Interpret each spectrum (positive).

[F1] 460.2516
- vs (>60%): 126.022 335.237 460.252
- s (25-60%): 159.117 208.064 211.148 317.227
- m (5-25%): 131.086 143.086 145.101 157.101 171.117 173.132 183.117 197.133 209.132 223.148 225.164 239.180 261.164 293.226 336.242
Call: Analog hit: Taurodeoxycholic acid | CC(CCC(=O)NCCS(=O)(=O)O)C1CCC2C3CCC4CC(O)CCC4(C)C3CC(O)C12C | [M+H-2H2O]+ | delta -4.0313 | -H4. That gives C26H38NO4S+. The formula is firmer than the structure. Elutes at 238 s.
Peak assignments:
m/z 460.252 C26H38NO4S+ (precursor)
m/z 335.237 C24H31O+ (C2H7NO3S lost)
m/z 317.227 C24H29+ (C2H9NO4S lost)
m/z 239.180 C18H23+
m/z 225.164 C17H21+
m/z 223.148 C17H19+
m/z 211.148 C16H19+
m/z 209.132 C16H17+
m/z 208.064 C7H14NO4S+
m/z 197.133 C15H17+
m/z 183.117 C14H15+
m/z 173.132 C13H17+
m/z 171.117 C13H15+
m/z 159.117 C12H15+
m/z 157.101 C12H13+
m/z 145.101 C11H13+
m/z 143.086 C11H11+
m/z 131.086 C10H11+
m/z 126.022 C2H8NO3S+

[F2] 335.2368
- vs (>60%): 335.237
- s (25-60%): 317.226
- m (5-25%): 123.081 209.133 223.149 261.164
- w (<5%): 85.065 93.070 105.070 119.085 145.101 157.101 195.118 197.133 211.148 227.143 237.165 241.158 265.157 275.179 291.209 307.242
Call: Ion formula probably C24H31O+. Elutes at 238 s.
Peak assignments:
m/z 335.237 C24H31O+ (precursor)
m/z 317.226 C24H29+ (H2O lost)
m/z 307.242 C23H31+ (CO lost)
m/z 275.179 C21H23+ (C3H8O lost)
m/z 261.164 C20H21+ (C4H10O lost)
m/z 227.143 C16H19O+ (C8H12 lost)
m/z 223.149 C17H19+ (C7H12O lost)
m/z 211.148 C16H19+ (C8H12O lost)
m/z 209.133 C16H17+ (C8H14O lost)
m/z 197.133 C15H17+ (C9H14O lost)
m/z 195.118 C15H15+ (C9H16O lost)
m/z 157.101 C12H13+ (C12H18O lost)
m/z 145.101 C11H13+ (C13H18O lost)
m/z 123.081 C8H11O+
m/z 119.085 C9H11+
m/z 105.070 C8H9+
m/z 93.070 C7H9+
m/z 85.065 C5H9O+

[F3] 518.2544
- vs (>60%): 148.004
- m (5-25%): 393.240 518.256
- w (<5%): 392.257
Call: Ion C26H41NNaO6S+, likely [M+Na]+ of C26H41NO6S; structure open. Elutes at 238 s.
Peak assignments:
m/z 518.256 C26H41NNaO6S+ (precursor)
m/z 393.240 C24H34NaO3+ (C2H7NO3S lost)

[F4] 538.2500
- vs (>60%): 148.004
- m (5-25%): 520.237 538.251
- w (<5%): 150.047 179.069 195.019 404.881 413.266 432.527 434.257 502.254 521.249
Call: Unassigned. Elutes at 243 s.

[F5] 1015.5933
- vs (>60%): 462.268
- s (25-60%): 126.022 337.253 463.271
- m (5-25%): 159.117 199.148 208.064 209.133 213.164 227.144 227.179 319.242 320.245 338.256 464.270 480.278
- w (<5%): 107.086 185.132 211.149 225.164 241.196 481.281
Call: Unassigned. Elutes at 250 s.

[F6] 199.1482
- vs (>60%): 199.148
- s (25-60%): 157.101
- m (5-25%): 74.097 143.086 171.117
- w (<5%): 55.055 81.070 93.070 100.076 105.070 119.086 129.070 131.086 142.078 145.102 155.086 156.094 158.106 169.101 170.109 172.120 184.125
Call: Ion formula C15H19+; adduct and structure open. Elutes at 251 s.
Peak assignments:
m/z 199.148 C15H19+ (precursor)
m/z 184.125 C14H16+•
m/z 171.117 C13H15+ (C2H4 lost)
m/z 169.101 C13H13+ (C2H6 lost)
m/z 157.101 C12H13+ (C3H6 lost)
m/z 155.086 C12H11+ (C3H8 lost)
m/z 145.102 C11H13+ (C4H6 lost)
m/z 143.086 C11H11+ (C4H8 lost)
m/z 131.086 C10H11+ (C5H8 lost)
m/z 129.070 C10H9+ (C5H10 lost)
m/z 119.086 C9H11+ (C6H8 lost)
m/z 105.070 C8H9+ (C7H10 lost)
m/z 93.070 C7H9+ (C8H10 lost)
m/z 55.055 C4H7+ (C11H12 lost)

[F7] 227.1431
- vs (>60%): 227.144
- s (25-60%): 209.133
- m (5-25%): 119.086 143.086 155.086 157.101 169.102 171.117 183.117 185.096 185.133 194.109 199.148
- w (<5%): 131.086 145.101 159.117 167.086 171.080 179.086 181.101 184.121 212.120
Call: Ion formula C16H19O+; adduct and structure open. Elutes at 251 s.
Peak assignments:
m/z 227.144 C16H19O+ (precursor)
m/z 209.133 C16H17+ (H2O lost)
m/z 199.148 C15H19+ (CO lost)
m/z 194.109 C15H14+•
m/z 185.133 C14H17+ (C2H2O lost)
m/z 185.096 C13H13O+ (C3H6 lost)
m/z 183.117 C14H15+ (C2H4O lost)
m/z 181.101 C14H13+ (C2H6O lost)
m/z 179.086 C14H11+ (C2H8O lost)
m/z 171.117 C13H15+ (C3H4O lost)
m/z 171.080 C12H11O+ (C4H8 lost)
m/z 169.102 C13H13+ (C3H6O lost)
m/z 167.086 C13H11+ (C3H8O lost)
m/z 159.117 C12H15+ (C4H4O lost)
m/z 157.101 C12H13+ (C4H6O lost)
m/z 155.086 C12H11+ (C4H8O lost)
m/z 145.101 C11H13+ (C5H6O lost)
m/z 143.086 C11H11+ (C5H8O lost)
m/z 131.086 C10H11+ (C6H8O lost)
m/z 119.086 C9H11+ (C7H8O lost)

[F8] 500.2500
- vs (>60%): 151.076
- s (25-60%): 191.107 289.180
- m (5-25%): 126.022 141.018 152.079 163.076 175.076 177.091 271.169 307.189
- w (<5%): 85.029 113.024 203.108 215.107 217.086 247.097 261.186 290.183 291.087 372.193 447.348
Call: Ion C24H38NO10+, likely [M+NH4]+ of C24H34O10; structure open. Elutes at 256 s.
Peak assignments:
m/z 289.180 C18H25O3+
m/z 271.169 C18H23O2+
m/z 217.086 C13H13O3+
m/z 203.108 C13H15O2+
m/z 191.107 C12H15O2+
m/z 177.091 C11H13O2+
m/z 175.076 C11H11O2+
m/z 163.076 C10H11O2+
m/z 151.076 C9H11O2+
m/z 141.018 C6H5O4+

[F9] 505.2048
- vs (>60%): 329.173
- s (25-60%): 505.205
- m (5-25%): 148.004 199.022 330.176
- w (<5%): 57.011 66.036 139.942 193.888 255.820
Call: Ion C24H34NaO10+, likely [M+Na]+ of C24H34O10; structure open. Elutes at 256 s.
Peak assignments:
m/z 505.205 C24H34NaO10+ (precursor)
m/z 329.173 C18H26NaO4+ (C6H8O6 lost)
m/z 199.022 C6H8NaO6+

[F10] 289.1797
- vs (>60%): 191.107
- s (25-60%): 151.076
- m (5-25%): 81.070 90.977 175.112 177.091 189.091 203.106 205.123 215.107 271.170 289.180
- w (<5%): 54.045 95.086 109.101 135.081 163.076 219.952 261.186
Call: Ion formula C18H25O3+; adduct and structure open. Elutes at 256 s.
Peak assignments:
m/z 289.180 C18H25O3+ (precursor)
m/z 271.170 C18H23O2+ (H2O lost)
m/z 215.107 C14H15O2+ (C4H10O lost)
m/z 205.123 C13H17O2+ (C5H8O lost)
m/z 203.106 C13H15O2+ (C5H10O lost)
m/z 191.107 C12H15O2+ (C6H10O lost)
m/z 189.091 C12H13O2+ (C6H12O lost)
m/z 177.091 C11H13O2+ (C7H12O lost)
m/z 175.112 C12H15O+ (C6H10O2 lost)
m/z 163.076 C10H11O2+ (C8H14O lost)
m/z 151.076 C9H11O2+ (C9H14O lost)
m/z 81.070 C6H9+

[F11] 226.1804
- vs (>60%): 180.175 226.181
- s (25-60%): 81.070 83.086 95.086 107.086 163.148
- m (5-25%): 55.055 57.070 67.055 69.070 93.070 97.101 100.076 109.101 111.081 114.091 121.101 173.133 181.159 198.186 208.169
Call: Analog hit: FA 13:1;O2 | [M+H-H2O]+ | delta -0.9840 | +HN -O. That gives C13H24NO2+. Probably O replaced by NH (such as acid to amide); the site is not known. The scaffold is a hypothesis. Elutes at 260 s.
Peak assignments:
m/z 226.181 C13H24NO2+ (precursor)
m/z 181.159 C12H21O+ (CH3NO lost)
m/z 180.175 C12H22N+ (CH2O2 lost)
m/z 163.148 C12H19+ (CH5NO2 lost)
m/z 121.101 C9H13+ (C4H11NO2 lost)
m/z 114.091 C6H12NO+ (C7H12O lost)
m/z 111.081 C7H11O+ (C6H13NO lost)
m/z 109.101 C8H13+ (C5H11NO2 lost)
m/z 107.086 C8H11+ (C5H13NO2 lost)
m/z 100.076 C5H10NO+ (C8H14O lost)
m/z 97.101 C7H13+ (C6H11NO2 lost)
m/z 95.086 C7H11+ (C6H13NO2 lost)
m/z 93.070 C7H9+ (C6H15NO2 lost)
m/z 83.086 C6H11+ (C7H13NO2 lost)
m/z 81.070 C6H9+ (C7H15NO2 lost)
m/z 69.070 C5H9+ (C8H15NO2 lost)
m/z 67.055 C5H7+ (C8H17NO2 lost)
m/z 57.070 C4H9+ (C9H15NO2 lost)
m/z 55.055 C4H7+ (C9H17NO2 lost)

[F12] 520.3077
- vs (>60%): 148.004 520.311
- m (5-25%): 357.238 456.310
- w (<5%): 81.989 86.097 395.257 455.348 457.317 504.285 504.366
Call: Not annotated. Elutes at 262 s.

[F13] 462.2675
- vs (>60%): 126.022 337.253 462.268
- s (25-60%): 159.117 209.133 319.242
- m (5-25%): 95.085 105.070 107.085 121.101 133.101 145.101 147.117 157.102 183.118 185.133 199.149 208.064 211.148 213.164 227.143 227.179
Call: Ion formula probably C26H40NO4S+. Elutes at 268 s.
Peak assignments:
m/z 462.268 C26H40NO4S+ (precursor)
m/z 337.253 C24H33O+ (C2H7NO3S lost)
m/z 319.242 C24H31+ (C2H9NO4S lost)
m/z 227.179 C17H23+
m/z 227.143 C16H19O+
m/z 213.164 C16H21+
m/z 211.148 C16H19+
m/z 209.133 C16H17+
m/z 208.064 C7H14NO4S+
m/z 199.149 C15H19+
m/z 185.133 C14H17+
m/z 183.118 C14H15+
m/z 159.117 C12H15+
m/z 157.102 C12H13+
m/z 147.117 C11H15+
m/z 145.101 C11H13+
m/z 133.101 C10H13+
m/z 126.022 C2H8NO3S+
m/z 121.101 C9H13+
m/z 107.085 C8H11+
m/z 105.070 C8H9+
m/z 95.085 C7H11+

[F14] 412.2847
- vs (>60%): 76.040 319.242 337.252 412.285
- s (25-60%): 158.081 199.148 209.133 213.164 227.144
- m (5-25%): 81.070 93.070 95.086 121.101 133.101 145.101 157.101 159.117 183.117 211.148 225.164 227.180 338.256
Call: Ion formula C26H38NO3+; adduct and structure open. Elutes at 270 s.
Peak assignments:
m/z 412.285 C26H38NO3+ (precursor)
m/z 337.252 C24H33O+ (C2H5NO2 lost)
m/z 319.242 C24H31+ (C2H7NO3 lost)
m/z 227.180 C17H23+ (C9H15NO3 lost)
m/z 227.144 C16H19O+ (C10H19NO2 lost)
m/z 225.164 C17H21+ (C9H17NO3 lost)
m/z 213.164 C16H21+ (C10H17NO3 lost)
m/z 211.148 C16H19+
m/z 209.133 C16H17+
m/z 199.148 C15H19+
m/z 183.117 C14H15+
m/z 159.117 C12H15+
m/z 158.081 C7H12NO3+
m/z 157.101 C12H13+
m/z 145.101 C11H13+
m/z 133.101 C10H13+
m/z 121.101 C9H13+
m/z 95.086 C7H11+
m/z 93.070 C7H9+
m/z 81.070 C6H9+
m/z 76.040 C2H6NO2+

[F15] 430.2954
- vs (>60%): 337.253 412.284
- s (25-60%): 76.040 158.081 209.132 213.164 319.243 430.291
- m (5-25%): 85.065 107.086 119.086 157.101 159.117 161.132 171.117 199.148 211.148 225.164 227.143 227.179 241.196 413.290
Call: Level 2: glycocholic acid | C26H43NO6 | [M+H-2H2O]+ | CC(CCC(=O)NCC(=O)O)C1CCC2C3C(O)CC4CC(O)CCC4(C)C3CC(O)C12C. Elutes at 270 s.
Peak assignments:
m/z 430.291 C26H40NO4+ (precursor)
m/z 412.284 C26H38NO3+ (H2O lost)
m/z 337.253 C24H33O+ (C2H7NO3 lost)
m/z 319.243 C24H31+ (C2H9NO4 lost)
m/z 241.196 C18H25+ (C8H15NO4 lost)
m/z 227.179 C17H23+
m/z 227.143 C16H19O+
m/z 225.164 C17H21+
m/z 213.164 C16H21+
m/z 211.148 C16H19+
m/z 209.132 C16H17+
m/z 199.148 C15H19+
m/z 171.117 C13H15+
m/z 161.132 C12H17+
m/z 159.117 C12H15+
m/z 158.081 C7H12NO3+ (piece *C(C)CCC(=O)NCC(=O)O)
m/z 157.101 C12H13+
m/z 119.086 C9H11+
m/z 107.086 C8H11+
m/z 85.065 C5H9O+
m/z 76.040 C2H6NO2+

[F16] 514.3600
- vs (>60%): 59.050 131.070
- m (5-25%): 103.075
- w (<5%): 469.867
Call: Ion C24H52NO10+, likely [M+NH4]+ of C24H48O10; structure open. Elutes at 274 s.
Candidates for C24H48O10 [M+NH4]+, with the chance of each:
CC(O)COC(C)COC(C)COC(C)COC(C)COC(C)COC(C)COC(C)C(=O)O (in silico), p=0.16
CC(O)COC(C)COC(C)COC(C)C(=O)OC(C)COC(C)COC(C)COC(C)CO, p=0.08
CC(O)COC(C)COC(C)COC(C)COC(C)COC(C)COC(C)COCCC(=O)O, p=0.04
something else, p=0.72
Peak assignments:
m/z 131.070 C6H11O3+
m/z 103.075 C5H11O2+
m/z 59.050 C3H7O+

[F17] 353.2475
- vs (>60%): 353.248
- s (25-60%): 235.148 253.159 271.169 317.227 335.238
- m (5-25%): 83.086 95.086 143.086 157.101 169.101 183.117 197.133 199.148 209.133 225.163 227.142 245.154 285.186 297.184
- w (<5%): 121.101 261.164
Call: Ion formula C24H33O2+; adduct and structure open. Elutes at 276 s.
Peak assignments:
m/z 353.248 C24H33O2+ (precursor)
m/z 335.238 C24H31O+ (H2O lost)
m/z 317.227 C24H29+ (2 H2O lost)
m/z 285.186 C19H25O2+ (C5H8 lost)
m/z 271.169 C18H23O2+ (C6H10 lost)
m/z 253.159 C18H21O+ (C6H12O lost)
m/z 245.154 C16H21O2+ (C8H12 lost)
m/z 235.148 C18H19+ (C6H14O2 lost)
m/z 227.142 C16H19O+ (C8H14O lost)
m/z 209.133 C16H17+ (C8H16O2 lost)
m/z 199.148 C15H19+ (C9H14O2 lost)
m/z 197.133 C15H17+ (C9H16O2 lost)
m/z 183.117 C14H15+ (C10H18O2 lost)
m/z 169.101 C13H13+ (C11H20O2 lost)
m/z 157.101 C12H13+ (C12H20O2 lost)
m/z 143.086 C11H11+
m/z 121.101 C9H13+
m/z 95.086 C7H11+
m/z 83.086 C6H11+

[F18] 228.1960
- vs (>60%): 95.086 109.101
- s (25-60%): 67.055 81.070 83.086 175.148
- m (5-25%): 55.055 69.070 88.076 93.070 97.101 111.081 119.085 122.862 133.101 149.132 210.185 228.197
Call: Ion formula C13H26NO2+; adduct and structure open. Elutes at 277 s.
Peak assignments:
m/z 228.197 C13H26NO2+ (precursor)
m/z 210.185 C13H24NO+ (H2O lost)
m/z 175.148 C13H19+ (2 H2O + NH3 lost)
m/z 149.132 C11H17+ (C2H9NO2 lost)
m/z 133.101 C10H13+ (C3H13NO2 lost)
m/z 119.085 C9H11+ (C4H15NO2 lost)
m/z 111.081 C7H11O+ (C6H15NO lost)
m/z 109.101 C8H13+ (C5H13NO2 lost)
m/z 97.101 C7H13+ (C6H13NO2 lost)
m/z 95.086 C7H11+ (C6H15NO2 lost)
m/z 93.070 C7H9+ (C6H17NO2 lost)
m/z 88.076 C4H10NO+ (C9H16O lost)
m/z 83.086 C6H11+ (C7H15NO2 lost)
m/z 81.070 C6H9+ (C7H17NO2 lost)
m/z 69.070 C5H9+ (C8H17NO2 lost)
m/z 67.055 C5H7+ (C8H19NO2 lost)
m/z 55.055 C4H7+ (C9H19NO2 lost)

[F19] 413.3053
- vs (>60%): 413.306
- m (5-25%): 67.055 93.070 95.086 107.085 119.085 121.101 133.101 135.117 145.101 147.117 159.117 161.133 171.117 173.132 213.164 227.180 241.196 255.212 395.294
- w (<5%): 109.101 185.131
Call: Ion formula C27H41O3+; adduct and structure open. Likely class: Steroids and steroid derivatives. Elutes at 300 s.
Peak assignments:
m/z 413.306 C27H41O3+ (precursor)
m/z 395.294 C27H39O2+ (H2O lost)
m/z 255.212 C19H27+ (C8H14O3 lost)
m/z 241.196 C18H25+ (C9H16O3 lost)
m/z 227.180 C17H23+ (C10H18O3 lost)
m/z 213.164 C16H21+
m/z 173.132 C13H17+
m/z 171.117 C13H15+
m/z 161.133 C12H17+
m/z 159.117 C12H15+
m/z 147.117 C11H15+
m/z 145.101 C11H13+
m/z 135.117 C10H15+
m/z 133.101 C10H13+
m/z 121.101 C9H13+
m/z 119.085 C9H11+
m/z 109.101 C8H13+
m/z 107.085 C8H11+
m/z 95.086 C7H11+
m/z 93.070 C7H9+
m/z 67.055 C5H7+

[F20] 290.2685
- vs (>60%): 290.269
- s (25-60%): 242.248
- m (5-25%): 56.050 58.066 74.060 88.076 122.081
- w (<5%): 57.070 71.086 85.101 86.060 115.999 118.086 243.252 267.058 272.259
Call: Ion C16H36NO3+, likely [M+H]+ of C16H35NO3; structure open. Elutes at 301 s.
Candidates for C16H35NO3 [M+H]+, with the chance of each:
N,N-bis(2-hydroxyethyl)dodecan-1-amine oxide, CCCCCCCCCCCC[N+]([O-])(CCO)CCO, p=0.49
something else, p=0.51
Peak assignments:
m/z 290.269 C16H36NO3+ (precursor)
m/z 242.248 C15H32NO+ (CH4O2 lost)
m/z 122.081 C4H12NO3+ (C12H24 lost)
m/z 118.086 C5H12NO2+ (C11H24O lost)
m/z 88.076 C4H10NO+
m/z 74.060 C3H8NO+
m/z 58.066 C3H8N+
m/z 57.070 C4H9+
m/z 56.050 C3H6N+

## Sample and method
Organism: Mus musculus
MS platform: Q Exactive
Study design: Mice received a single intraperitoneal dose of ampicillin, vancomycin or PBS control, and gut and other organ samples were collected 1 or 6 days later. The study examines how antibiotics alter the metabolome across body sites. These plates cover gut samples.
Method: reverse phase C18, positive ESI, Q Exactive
Material: gallbladder
Extract: methanol-water (1:1)
Project: ABX 3D Mouse Plates 1-16
